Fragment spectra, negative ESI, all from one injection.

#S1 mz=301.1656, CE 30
59.014  1000 (C2H3O2-), 87.009  269 (C3H3O3-), 97.066  232 (C6H9O-)
99.046  237 (C5H7O2-), 103.990  223, 104.850  191
121.030  297 (C7H5O2-), 124.046  194, 234.974  190
301.166  316 (C15H25O6- (precursor))
Result: The ion is C15H25O6-. Confidence 0.99. Observed at 5.8 min.

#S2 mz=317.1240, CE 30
52.010  142, 57.034  267 (C3H5O-), 59.014  1000 (C2H3O2-)
87.009  250 (C3H3O3-), 99.045  591 (C5H7O2-)
Result: The ion is C14H21O8-. Confidence 0.95. Observed at 5.8 min.

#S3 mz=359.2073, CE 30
59.014  1000 (C2H3O2-), 87.009  144 (C3H3O3-), 113.061  138 (C6H9O2-)
148.128  160
Result: The ion is C18H31O7-. Confidence 0.98. Observed at 5.8 min.

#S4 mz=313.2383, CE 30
59.014  1000 (C2H3O2-), 87.009  288 (C3H3O3-), 91.022  306
196.136  172, 244.872  206, 313.238  369 (C18H33O4- (precursor))
Result: The ion is C18H33O4-. Confidence 0.93. Observed at 5.8 min.

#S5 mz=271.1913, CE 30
59.014  405 (C2H3O2-), 87.009  485 (C3H3O3-), 143.073  277
146.170  257, 213.149  298 (C12H21O3- loss of C3H6O), 271.193  1000 (C15H27O4- (precursor))
Result: The ion is C15H27O4-. Confidence 0.98. Observed at 5.8 min.

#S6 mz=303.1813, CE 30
59.014  1000 (C2H3O2-), 87.009  423 (C3H3O3-), 113.061  287 (C6H9O2-)
271.756  199
Result: The ion is C15H27O6-. Confidence 0.98. Observed at 5.8 min.

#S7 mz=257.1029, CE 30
57.034  352 (C3H5O-), 76.872  301, 87.009  355 (C3H3O3-)
153.092  540 (C9H13O2-), 155.072  487 (C8H11O3-), 156.097  315
183.959  312, 213.113  407 (C11H17O4- loss of CO2), 257.104  1000 (C12H17O6- (precursor))
Result: The ion is C12H17O6-. Confidence 0.99. Observed at 5.8 min.

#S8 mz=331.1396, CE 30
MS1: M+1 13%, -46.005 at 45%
55.986  81, 57.035  113 (C3H5O-), 59.014  1000 (C2H3O2-)
87.009  152 (C3H3O3-), 101.047  80, 271.119  182 (C13H19O6- loss of C2H4O2)
Result: The ion is C15H23O8-. Confidence 0.99. Observed at 5.8 min.

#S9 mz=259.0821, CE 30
57.035  177 (C3H5O-), 59.014  692 (C2H3O2-), 87.009  1000 (C3H3O3-)
99.045  215 (C5H7O2-), 143.072  192 (C7H11O3-), 217.947  156
Result: The ion is C11H15O7-. Confidence 0.99. Observed at 5.8 min.

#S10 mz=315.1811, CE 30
59.014  1000 (C2H3O2-), 87.009  179 (C3H3O3-), 315.183  378 (C16H27O6- (precursor))
Result: The ion is C16H27O6-. Confidence 0.99. Observed at 5.8 min.

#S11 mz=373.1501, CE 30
59.014  1000 (C2H3O2-), 87.009  198 (C3H3O3-), 99.045  197 (C5H7O2-)
100.940  166, 336.231  155
Result: The ion is C17H25O9-. Confidence 0.96. Observed at 5.8 min.

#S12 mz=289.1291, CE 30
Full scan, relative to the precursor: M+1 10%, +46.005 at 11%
57.035  92 (C3H5O-), 59.014  1000 (C2H3O2-), 87.009  139 (C3H3O3-)
97.066  132 (C6H9O-), 100.119  88, 113.061  108 (C6H9O2-)
148.995  102
Result: Best ion formula, uncertain: C13H21O7-. Confidence 0.77. Observed at 5.8 min.

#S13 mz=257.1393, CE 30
57.035  288 (C3H5O-), 125.098  293 (C8H13O-), 153.093  533 (C9H13O2-)
197.084  260, 257.140  1000 (C13H21O5- (precursor))
Result: The ion is C13H21O5-. Confidence 0.97. Observed at 5.8 min.
Possible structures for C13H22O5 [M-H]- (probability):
3-oxo-4,4-di(propan-2-yloxy)hept-6-enoic acid, C=CCC(OC(C)C)(OC(C)C)C(=O)CC(=O)O (18%)
7-methyl-4-oxo-6-propan-2-yloxycarbonyloctanoic acid, CC(C)OC(=O)C(CC(=O)CCC(=O)O)C(C)C (4%)
not listed (78%)

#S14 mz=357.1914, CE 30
59.014  1000 (C2H3O2-), 70.092  368, 87.009  561 (C3H3O3-)
143.072  618 (C7H11O3-), 242.785  367, 321.877  368
Result: The ion is C18H29O7-. Confidence 0.99. Observed at 5.8 min.

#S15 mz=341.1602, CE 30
59.014  1000 (C2H3O2-), 81.992  425, 87.009  537 (C3H3O3-)
Result: The ion is C17H25O7-. Confidence 0.94. Observed at 5.8 min.

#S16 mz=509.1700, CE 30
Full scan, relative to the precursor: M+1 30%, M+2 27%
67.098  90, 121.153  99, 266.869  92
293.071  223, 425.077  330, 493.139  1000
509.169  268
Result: No annotation. Observed at 5.8 min.

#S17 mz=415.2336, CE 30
59.014  1000 (C2H3O2-), 87.009  275 (C3H3O3-), 415.234  327 (C21H35O8- (precursor))
Result: The ion is C21H35O8-. Confidence 0.99. Observed at 5.8 min.

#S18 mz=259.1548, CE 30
57.035  208 (C3H5O-), 59.014  691 (C2H3O2-), 87.009  1000 (C3H3O3-)
96.994  173, 99.045  214 (C5H7O2-), 153.092  173 (C9H13O2-)
259.156  473 (C13H23O5- (precursor))
Result: The ion is C13H23O5-. Confidence 0.99. Observed at 5.8 min.

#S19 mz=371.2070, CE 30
59.014  1000 (C2H3O2-), 87.009  322 (C3H3O3-), 107.959  360
371.211  403 (C19H31O7- (precursor))
Result: The ion is C19H31O7-. Confidence 0.96. Observed at 5.9 min.

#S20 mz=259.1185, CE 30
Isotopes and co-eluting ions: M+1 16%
59.014  564 (C2H3O2-), 87.009  1000 (C3H3O3-), 99.045  228 (C5H7O2-)
113.061  120 (C6H9O2-), 259.119  816 (C12H19O6- (precursor))
Result: The ion is C12H19O6-. Confidence 0.99. Observed at 5.9 min.

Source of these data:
Organism: Caenorhabditis elegans
MS platform: Thermo Orbitrap ID-X Tribrid
Preparation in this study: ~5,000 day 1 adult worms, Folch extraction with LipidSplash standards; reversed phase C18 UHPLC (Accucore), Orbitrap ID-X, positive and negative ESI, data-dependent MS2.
Medium: NGM plates with OP50, 51 mM NaCl
Material: whole worms (day 1 adults)
Genotype: osm-8(dr170) mutant
Time: day 1 adult
Method: negative mode lipidomics, C18
Title: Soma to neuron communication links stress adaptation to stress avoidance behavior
